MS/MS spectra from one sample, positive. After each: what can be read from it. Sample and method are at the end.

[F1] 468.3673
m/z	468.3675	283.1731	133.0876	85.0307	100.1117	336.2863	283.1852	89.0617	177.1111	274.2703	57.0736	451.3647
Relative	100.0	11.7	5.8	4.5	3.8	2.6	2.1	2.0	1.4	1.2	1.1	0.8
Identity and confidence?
Unassigned. RT = 96 s

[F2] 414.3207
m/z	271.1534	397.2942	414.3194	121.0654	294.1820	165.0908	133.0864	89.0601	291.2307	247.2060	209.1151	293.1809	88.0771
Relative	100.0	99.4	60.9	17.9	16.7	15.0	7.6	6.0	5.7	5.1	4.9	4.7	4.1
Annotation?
The ion is C23H44NO5+. Estimated probability 1.00. RT = 99 s.
Peaks:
  121.0654: C8H9O+
  165.0908: C10H13O2+
  271.1534: C14H23O5+
  397.2942: C23H41O5+ loss of NH3
  414.3194: C23H44NO5+ precursor

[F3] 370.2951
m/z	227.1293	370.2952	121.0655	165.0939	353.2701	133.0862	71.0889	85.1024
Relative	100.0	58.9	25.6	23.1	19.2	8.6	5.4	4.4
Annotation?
Likely formula C21H36O4 ([M+NH4]+, ion C21H40NO4+). Estimated probability 0.99. RT = 101 s.
Possible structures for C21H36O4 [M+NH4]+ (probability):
  CCCCCCC(C)(C)c1ccc(OCCOCCOCCO)cc1, p=43%
  2-[2-[2-(4-nonylphenoxy)ethoxy]ethoxy]ethanol, CCCCCCCCCc1ccc(OCCOCCOCCO)cc1, p=3%
  other, p=54%
Peaks:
  85.1024: C6H13+
  121.0655: C8H9O+
  227.1293: C12H19O4+
  353.2701: C21H37O4+ loss of NH3
  370.2952: C21H40NO4+ precursor

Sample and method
Species: Mus musculus
Strain: BL6 (C57BL/6J)
Method: QTOF positive mode
Material: sciatic nerve
Genotype: wild type
Treatment: control diet
Time: 36 weeks of age
Title: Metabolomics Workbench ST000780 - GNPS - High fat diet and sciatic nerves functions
